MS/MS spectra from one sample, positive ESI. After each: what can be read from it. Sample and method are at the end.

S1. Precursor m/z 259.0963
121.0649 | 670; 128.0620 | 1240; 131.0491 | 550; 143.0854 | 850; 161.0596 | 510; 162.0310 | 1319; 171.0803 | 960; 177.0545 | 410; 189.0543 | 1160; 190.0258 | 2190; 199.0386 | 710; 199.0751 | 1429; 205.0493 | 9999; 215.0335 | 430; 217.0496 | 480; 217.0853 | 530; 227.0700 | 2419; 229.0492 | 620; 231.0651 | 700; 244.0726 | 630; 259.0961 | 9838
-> The ion is C15H15O4+. Likely class: Coumarins and derivatives. (p = 1.00). CE 27.5.
Peaks: 121.0649 C8H9O+; 128.0620 C10H8+•; 131.0491 C9H7O+; 143.0854 C11H11+; 161.0596 C10H9O2+ (C5H6O2 lost); 162.0310 C9H6O3+•; 171.0803 C12H11O+ (C3H4O3 lost); 177.0545 C10H9O3+ (C5H6O lost); 189.0543 C11H9O3+ (C4H6O lost); 190.0258 C10H6O4+•; 199.0386 C12H7O3+ (C3H8O lost); 199.0751 C13H11O2+ (C2H4O2 lost); 205.0493 C11H9O4+ (C4H6 lost); 215.0335 C12H7O4+ (C3H8 lost); 217.0496 C12H9O4+ (C3H6 lost); 217.0853 C13H13O3+ (C2H2O lost); 227.0700 C14H11O3+ (CH4O lost); 229.0492 C13H9O4+ (C2H6 lost); 231.0651 C13H11O4+ (C2H4 lost); 259.0961 C15H15O4+ precursor

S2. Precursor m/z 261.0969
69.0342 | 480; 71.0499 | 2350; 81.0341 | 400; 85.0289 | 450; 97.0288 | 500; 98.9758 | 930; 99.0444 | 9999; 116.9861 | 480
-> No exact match. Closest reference: 2-methyl-3-[(2S,3R,4S,5S,6R)-3,4,5-trihydroxy-6-(hydroxymethyl)oxan-2-yl]oxypyran-4-one, Cc1occc(=O)c1OC1OC(CO)C(O)C(O)C1O ([M+H]+ 289.0918), shifted by -27.9949 (-CO). Formula C11H16O7, [M+H]+. Treat the relationship as a lead only. CE 27.5.
Peaks: 69.0342 C4H5O+; 81.0341 C5H5O+; 85.0289 C4H5O2+; 97.0288 C5H5O2+; 99.0444 C5H7O2+

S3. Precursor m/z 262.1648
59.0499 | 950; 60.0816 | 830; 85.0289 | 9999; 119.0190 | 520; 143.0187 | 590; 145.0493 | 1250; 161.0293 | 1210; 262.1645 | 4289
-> Fragments are those of a acylcarnitine. Mass fits CAR 5:0;O, C12H23NO5, as [M+H]+. CE 27.5.
Peaks: 59.0499 C3H7O+; 60.0816 C3H10N+; 85.0289 C4H5O2+; 145.0493 C6H9O4+; 262.1645 C12H24NO5+ precursor

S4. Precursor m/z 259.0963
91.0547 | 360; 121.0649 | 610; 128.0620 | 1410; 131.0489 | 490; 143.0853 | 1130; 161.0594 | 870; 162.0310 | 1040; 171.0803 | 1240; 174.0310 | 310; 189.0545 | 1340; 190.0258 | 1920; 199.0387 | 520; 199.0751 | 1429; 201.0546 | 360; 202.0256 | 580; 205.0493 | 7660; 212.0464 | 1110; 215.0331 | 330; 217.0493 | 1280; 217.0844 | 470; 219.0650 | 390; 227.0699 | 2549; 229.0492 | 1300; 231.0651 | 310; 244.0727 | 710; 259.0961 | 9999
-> The ion is C15H15O4+. Likely class: Coumarins and derivatives. (p = 1.00). CE 27.5.
Peaks: 91.0547 C7H7+; 121.0649 C8H9O+; 128.0620 C10H8+•; 131.0489 C9H7O+; 143.0853 C11H11+; 161.0594 C10H9O2+ (C5H6O2 lost); 162.0310 C9H6O3+•; 171.0803 C12H11O+ (C3H4O3 lost); 189.0545 C11H9O3+ (C4H6O lost); 190.0258 C10H6O4+•; 199.0387 C12H7O3+ (C3H8O lost); 199.0751 C13H11O2+ (C2H4O2 lost); 201.0546 C12H9O3+ (C3H6O lost); 205.0493 C11H9O4+ (C4H6 lost); 212.0464 C13H8O3+•; 217.0493 C12H9O4+ (C3H6 lost); 219.0650 C12H11O4+ (C3H4 lost); 227.0699 C14H11O3+ (CH4O lost); 229.0492 C13H9O4+ (C2H6 lost); 231.0651 C13H11O4+ (C2H4 lost); 259.0961 C15H15O4+ precursor

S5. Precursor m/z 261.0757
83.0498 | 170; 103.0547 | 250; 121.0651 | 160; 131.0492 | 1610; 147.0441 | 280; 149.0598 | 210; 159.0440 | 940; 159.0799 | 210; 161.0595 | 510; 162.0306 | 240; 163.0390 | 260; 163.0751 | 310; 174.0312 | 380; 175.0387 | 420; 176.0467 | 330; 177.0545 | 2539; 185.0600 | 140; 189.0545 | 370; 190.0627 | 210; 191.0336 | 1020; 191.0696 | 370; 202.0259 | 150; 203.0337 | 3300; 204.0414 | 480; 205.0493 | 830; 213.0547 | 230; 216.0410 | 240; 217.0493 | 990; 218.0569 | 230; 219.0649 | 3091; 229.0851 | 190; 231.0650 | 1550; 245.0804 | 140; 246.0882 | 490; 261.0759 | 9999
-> Likely formula C14H12O5 ([M+H]+, ion C14H13O5+). (p = 0.84). CE 27.5.
Peaks: 83.0498 C5H7O+; 103.0547 C8H7+; 121.0651 C8H9O+; 131.0492 C9H7O+; 147.0441 C9H7O2+; 149.0598 C9H9O2+; 159.0440 C10H7O2+; 159.0799 C11H11O+; 161.0595 C10H9O2+; 163.0390 C9H7O3+ (C5H6O2 lost); 163.0751 C10H11O2+ (C4H2O3 lost); 174.0312 C10H6O3+•; 175.0387 C10H7O3+ (C4H6O2 lost); 176.0467 C10H8O3+•; 177.0545 C10H9O3+ (C4H4O2 lost); 185.0600 C12H9O2+ (C2H4O3 lost); 189.0545 C11H9O3+ (C3H4O2 lost); 191.0336 C10H7O4+ (C4H6O lost); 191.0696 C11H11O3+ (C3H2O2 lost); 203.0337 C11H7O4+ (C3H6O lost); 204.0414 C11H8O4+•; 205.0493 C11H9O4+ (C3H4O lost); 213.0547 C13H9O3+ (CH4O2 lost); 217.0493 C12H9O4+ (C2H4O lost); 219.0649 C12H11O4+ (C2H2O lost); 231.0650 C13H11O4+ (CH2O lost); 261.0759 C14H13O5+ precursor
Possible structures for C14H12O5 [M+H]+ (probability): COc1cc2oc(=O)ccc2cc1C1OC1C(C)=O (in silico), p=0.13; COc1cc2oc(=O)ccc2cc1C=C(O)C(C)=O, p=0.07; other, p=0.80

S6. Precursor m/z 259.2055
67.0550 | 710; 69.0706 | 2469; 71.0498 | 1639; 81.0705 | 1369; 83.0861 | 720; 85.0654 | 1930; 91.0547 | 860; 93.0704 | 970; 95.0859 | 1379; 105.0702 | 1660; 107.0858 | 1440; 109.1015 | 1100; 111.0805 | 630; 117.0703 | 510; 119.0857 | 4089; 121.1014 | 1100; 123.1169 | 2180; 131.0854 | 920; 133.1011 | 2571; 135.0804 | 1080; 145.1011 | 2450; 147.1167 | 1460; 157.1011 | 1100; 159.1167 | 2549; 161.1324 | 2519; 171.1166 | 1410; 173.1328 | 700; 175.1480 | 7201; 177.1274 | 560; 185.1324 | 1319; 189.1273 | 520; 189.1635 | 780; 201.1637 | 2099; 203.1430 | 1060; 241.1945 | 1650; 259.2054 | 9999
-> The ion is C18H27O+. Likely class: Prenol lipids. (p = 1.00). CE 27.5.
Peaks: 67.0550 C5H7+; 69.0706 C5H9+; 71.0498 C4H7O+; 81.0705 C6H9+; 83.0861 C6H11+; 85.0654 C5H9O+; 91.0547 C7H7+; 93.0704 C7H9+; 95.0859 C7H11+; 105.0702 C8H9+; 107.0858 C8H11+; 109.1015 C8H13+; 111.0805 C7H11O+; 117.0703 C9H9+; 119.0857 C9H11+; 121.1014 C9H13+; 123.1169 C9H15+; 131.0854 C10H11+; 133.1011 C10H13+; 135.0804 C9H11O+; 145.1011 C11H13+; 147.1167 C11H15+; 157.1011 C12H13+; 159.1167 C12H15+; 161.1324 C12H17+ (C6H10O lost); 171.1166 C13H15+ (C5H12O lost); 173.1328 C13H17+ (C5H10O lost); 175.1480 C13H19+ (C5H8O lost); 177.1274 C12H17O+ (C6H10 lost); 185.1324 C14H17+ (C4H10O lost); 189.1273 C13H17O+ (C5H10 lost); 189.1635 C14H21+ (C4H6O lost); 201.1637 C15H21+ (C3H6O lost); 203.1430 C14H19O+ (C4H8 lost); 241.1945 C18H25+ (H2O lost); 259.2054 C18H27O+ precursor

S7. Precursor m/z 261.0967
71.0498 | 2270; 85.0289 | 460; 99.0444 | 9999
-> Level 3: related to the [M+H-H2O]+ ion of Praeroside II, CC1(C)Oc2ccc3ccc(=O)oc3c2C(O)C1OC1OC(CO)C(O)C(O)C1O, with -C9H6O2 (-146.0368 Da). Ion formula C11H17O7+. The link is tentative. CE 27.5.
Peaks: 71.0498 C4H7O+; 85.0289 C4H5O2+; 99.0444 C5H7O2+

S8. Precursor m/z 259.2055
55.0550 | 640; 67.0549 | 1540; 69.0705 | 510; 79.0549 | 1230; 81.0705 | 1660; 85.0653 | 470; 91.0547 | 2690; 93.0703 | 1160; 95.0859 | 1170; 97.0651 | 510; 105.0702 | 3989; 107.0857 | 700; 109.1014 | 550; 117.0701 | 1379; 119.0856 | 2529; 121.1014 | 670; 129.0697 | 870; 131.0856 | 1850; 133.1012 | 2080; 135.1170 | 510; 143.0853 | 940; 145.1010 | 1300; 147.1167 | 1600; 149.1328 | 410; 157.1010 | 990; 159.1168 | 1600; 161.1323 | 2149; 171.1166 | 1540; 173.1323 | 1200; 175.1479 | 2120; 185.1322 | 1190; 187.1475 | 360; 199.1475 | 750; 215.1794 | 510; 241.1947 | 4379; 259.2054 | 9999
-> The ion is C18H27O+. Likely class: Fatty Acyls. (p = 1.00). CE 27.5.
Peaks: 55.0550 C4H7+; 67.0549 C5H7+; 69.0705 C5H9+; 79.0549 C6H7+; 81.0705 C6H9+; 85.0653 C5H9O+; 91.0547 C7H7+; 93.0703 C7H9+; 95.0859 C7H11+; 97.0651 C6H9O+; 105.0702 C8H9+; 107.0857 C8H11+; 109.1014 C8H13+; 117.0701 C9H9+; 119.0856 C9H11+; 121.1014 C9H13+; 129.0697 C10H9+; 131.0856 C10H11+; 133.1012 C10H13+; 135.1170 C10H15+; 143.0853 C11H11+; 145.1010 C11H13+; 147.1167 C11H15+; 149.1328 C11H17+; 157.1010 C12H13+; 159.1168 C12H15+; 161.1323 C12H17+ (C6H10O lost); 171.1166 C13H15+ (C5H12O lost); 173.1323 C13H17+ (C5H10O lost); 175.1479 C13H19+ (C5H8O lost); 185.1322 C14H17+ (C4H10O lost); 187.1475 C14H19+ (C4H8O lost); 199.1475 C15H19+ (C3H8O lost); 215.1794 C16H23+ (C2H4O lost); 241.1947 C18H25+ (H2O lost); 259.2054 C18H27O+ precursor

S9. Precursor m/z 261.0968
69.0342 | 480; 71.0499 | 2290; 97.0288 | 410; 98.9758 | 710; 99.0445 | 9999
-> The ion is C11H17O7+. (p = 1.00). CE 27.5.
Peaks: 69.0342 C4H5O+; 71.0499 C4H7O+; 97.0288 C5H5O2+; 99.0445 C5H7O2+
Possible structures for C11H18O8 [M+H-H2O]+ (probability): C=C(CCO)C(=O)OCC1OC(O)C(O)C(O)C1O, p=0.12; C=C(C(=O)OCC1OC(O)C(O)C(O)C1O)C(C)O, p=0.04; other, p=0.84

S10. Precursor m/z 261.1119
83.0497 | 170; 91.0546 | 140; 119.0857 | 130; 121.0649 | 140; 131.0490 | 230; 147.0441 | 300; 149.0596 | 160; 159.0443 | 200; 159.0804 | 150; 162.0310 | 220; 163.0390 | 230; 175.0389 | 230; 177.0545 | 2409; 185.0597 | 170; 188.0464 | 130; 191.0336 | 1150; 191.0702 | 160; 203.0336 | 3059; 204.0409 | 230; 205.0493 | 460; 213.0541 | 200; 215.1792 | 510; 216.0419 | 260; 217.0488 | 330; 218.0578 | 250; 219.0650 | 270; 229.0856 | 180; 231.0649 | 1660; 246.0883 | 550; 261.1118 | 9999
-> Likely formula C15H16O4 ([M+H]+, ion C15H17O4+). Likely class: Coumarins and derivatives. (p = 0.99). CE 27.5.
Peaks: 83.0497 C5H7O+; 91.0546 C7H7+; 119.0857 C9H11+; 121.0649 C8H9O+; 131.0490 C9H7O+; 147.0441 C9H7O2+; 149.0596 C9H9O2+; 159.0443 C10H7O2+; 159.0804 C11H11O+; 163.0390 C9H7O3+ (C6H10O lost); 175.0389 C10H7O3+ (C5H10O lost); 177.0545 C10H9O3+ (C5H8O lost); 185.0597 C12H9O2+ (C3H8O2 lost); 191.0336 C10H7O4+ (C5H10 lost); 191.0702 C11H11O3+ (C4H6O lost); 203.0336 C11H7O4+ (C4H10 lost); 205.0493 C11H9O4+ (C4H8 lost); 213.0541 C13H9O3+ (C2H8O lost); 217.0488 C12H9O4+ (C3H8 lost); 219.0650 C12H11O4+ (C3H6 lost); 229.0856 C14H13O3+ (CH4O lost); 231.0649 C13H11O4+ (C2H6 lost); 246.0883 C14H14O4+•; 261.1118 C15H17O4+ precursor

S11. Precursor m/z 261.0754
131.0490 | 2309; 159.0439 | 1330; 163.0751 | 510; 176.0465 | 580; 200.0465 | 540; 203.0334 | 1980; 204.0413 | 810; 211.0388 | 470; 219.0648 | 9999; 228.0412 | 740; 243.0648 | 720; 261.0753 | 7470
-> Likely formula C14H12O5 ([M+H]+, ion C14H13O5+). (p = 0.96). CE 27.5.
Peaks: 131.0490 C9H7O+; 159.0439 C10H7O2+; 163.0751 C10H11O2+ (C4H2O3 lost); 203.0334 C11H7O4+ (C3H6O lost); 211.0388 C13H7O3+ (CH6O2 lost); 219.0648 C12H11O4+ (C2H2O lost); 243.0648 C14H11O4+ (H2O lost); 261.0753 C14H13O5+ precursor

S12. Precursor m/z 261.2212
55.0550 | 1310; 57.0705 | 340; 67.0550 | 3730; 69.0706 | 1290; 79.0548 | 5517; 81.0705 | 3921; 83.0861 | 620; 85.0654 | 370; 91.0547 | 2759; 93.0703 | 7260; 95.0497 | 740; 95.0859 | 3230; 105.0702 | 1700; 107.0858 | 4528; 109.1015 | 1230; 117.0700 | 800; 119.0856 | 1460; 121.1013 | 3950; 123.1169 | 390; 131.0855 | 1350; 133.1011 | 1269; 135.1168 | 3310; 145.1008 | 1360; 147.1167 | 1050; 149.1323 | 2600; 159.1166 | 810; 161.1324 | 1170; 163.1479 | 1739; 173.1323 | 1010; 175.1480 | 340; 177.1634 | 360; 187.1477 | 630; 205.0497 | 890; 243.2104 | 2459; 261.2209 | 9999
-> The ion is C18H29O+. (p = 1.00). CE 27.5.
Peaks: 55.0550 C4H7+; 57.0705 C4H9+; 67.0550 C5H7+; 69.0706 C5H9+; 79.0548 C6H7+; 81.0705 C6H9+; 83.0861 C6H11+; 85.0654 C5H9O+; 91.0547 C7H7+; 93.0703 C7H9+; 95.0497 C6H7O+; 95.0859 C7H11+; 105.0702 C8H9+; 107.0858 C8H11+; 109.1015 C8H13+; 117.0700 C9H9+; 119.0856 C9H11+; 121.1013 C9H13+; 123.1169 C9H15+; 131.0855 C10H11+; 133.1011 C10H13+; 135.1168 C10H15+; 145.1008 C11H13+; 147.1167 C11H15+; 149.1323 C11H17+; 159.1166 C12H15+; 161.1324 C12H17+; 163.1479 C12H19+ (C6H10O lost); 173.1323 C13H17+ (C5H12O lost); 175.1480 C13H19+ (C5H10O lost); 177.1634 C13H21+ (C5H8O lost); 187.1477 C14H19+ (C4H10O lost); 243.2104 C18H27+ (H2O lost); 261.2209 C18H29O+ precursor

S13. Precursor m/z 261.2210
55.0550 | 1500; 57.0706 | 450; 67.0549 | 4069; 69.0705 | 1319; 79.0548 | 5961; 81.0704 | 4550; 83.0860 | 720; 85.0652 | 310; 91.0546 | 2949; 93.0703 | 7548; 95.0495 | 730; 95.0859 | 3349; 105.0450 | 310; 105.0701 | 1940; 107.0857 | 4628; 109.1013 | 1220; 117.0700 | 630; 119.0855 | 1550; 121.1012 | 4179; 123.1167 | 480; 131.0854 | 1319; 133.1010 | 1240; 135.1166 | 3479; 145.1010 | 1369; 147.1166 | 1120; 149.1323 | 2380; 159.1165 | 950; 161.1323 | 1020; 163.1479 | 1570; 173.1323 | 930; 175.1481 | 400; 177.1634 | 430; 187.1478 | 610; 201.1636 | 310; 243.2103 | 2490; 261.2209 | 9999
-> The ion is C18H29O+. (p = 1.00). CE 27.5.
Peaks: 55.0550 C4H7+; 57.0706 C4H9+; 67.0549 C5H7+; 69.0705 C5H9+; 79.0548 C6H7+; 81.0704 C6H9+; 83.0860 C6H11+; 85.0652 C5H9O+; 91.0546 C7H7+; 93.0703 C7H9+; 95.0495 C6H7O+; 95.0859 C7H11+; 105.0701 C8H9+; 107.0857 C8H11+; 109.1013 C8H13+; 117.0700 C9H9+; 119.0855 C9H11+; 121.1012 C9H13+; 123.1167 C9H15+; 131.0854 C10H11+; 133.1010 C10H13+; 135.1166 C10H15+; 145.1010 C11H13+; 147.1166 C11H15+; 149.1323 C11H17+; 159.1165 C12H15+; 161.1323 C12H17+; 163.1479 C12H19+ (C6H10O lost); 173.1323 C13H17+ (C5H12O lost); 175.1481 C13H19+ (C5H10O lost); 177.1634 C13H21+ (C5H8O lost); 187.1478 C14H19+ (C4H10O lost); 201.1636 C15H21+ (C3H8O lost); 243.2103 C18H27+ (H2O lost); 261.2209 C18H29O+ precursor

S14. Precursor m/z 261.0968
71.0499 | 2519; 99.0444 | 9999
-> The ion is C11H17O7+. (p = 1.00). CE 27.5.
Peaks: 71.0499 C4H7O+; 99.0444 C5H7O2+
Possible structures for C11H18O8 [M+H-H2O]+ (probability): C=C(CCO)C(=O)OCC1OC(O)C(O)C(O)C1O, p=0.12; C=C(C(=O)OCC1OC(O)C(O)C(O)C1O)C(C)O, p=0.04; other, p=0.84

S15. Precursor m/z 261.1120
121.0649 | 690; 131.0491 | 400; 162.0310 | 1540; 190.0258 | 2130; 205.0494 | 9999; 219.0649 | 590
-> Likely formula C15H16O4 ([M+H]+, ion C15H17O4+). Likely class: Coumarins and derivatives. (p = 0.95). CE 27.5.
Peaks: 121.0649 C8H9O+; 131.0491 C9H7O+; 162.0310 C9H6O3+•; 190.0258 C10H6O4+•; 205.0494 C11H9O4+ (C4H8 lost); 219.0649 C12H11O4+ (C3H6 lost)

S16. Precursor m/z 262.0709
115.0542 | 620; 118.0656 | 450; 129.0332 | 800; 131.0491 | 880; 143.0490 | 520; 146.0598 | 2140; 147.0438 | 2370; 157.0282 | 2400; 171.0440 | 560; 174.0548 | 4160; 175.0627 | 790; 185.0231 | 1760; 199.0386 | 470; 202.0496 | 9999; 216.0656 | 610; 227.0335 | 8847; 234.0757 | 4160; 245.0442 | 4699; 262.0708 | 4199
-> The ion is C13H12NO5+. (p = 0.98). CE 27.5.
Peaks: 115.0542 C9H7+; 118.0656 C8H8N+; 129.0332 C9H5O+; 131.0491 C9H7O+; 143.0490 C10H7O+; 146.0598 C9H8NO+; 147.0438 C9H7O2+; 171.0440 C11H7O2+ (C2H5NO3 lost); 174.0548 C10H8NO2+ (C3H4O3 lost); 199.0386 C12H7O3+ (CH5NO2 lost); 202.0496 C11H8NO3+ (C2H4O2 lost); 216.0656 C12H10NO3+ (CH2O2 lost); 227.0335 C13H7O4+ (H2O + NH3 lost); 234.0757 C12H12NO4+ (CO lost); 245.0442 C13H9O5+ (NH3 lost); 262.0708 C13H12NO5+ precursor

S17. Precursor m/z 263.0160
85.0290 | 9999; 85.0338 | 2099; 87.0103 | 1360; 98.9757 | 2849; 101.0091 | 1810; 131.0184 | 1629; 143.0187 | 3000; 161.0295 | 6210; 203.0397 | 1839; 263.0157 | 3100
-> Unassigned. CE 27.5.

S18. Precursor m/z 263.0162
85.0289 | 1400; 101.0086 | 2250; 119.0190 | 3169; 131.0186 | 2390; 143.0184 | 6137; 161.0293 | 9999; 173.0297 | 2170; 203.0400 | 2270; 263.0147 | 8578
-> No confident match or formula. CE 27.5.

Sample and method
Source given for the study: Clematis chinensis
MS platform: Q Exactive
Project: Reference metabolome of Clematis chinensis, several tissues, redundant spectra removed
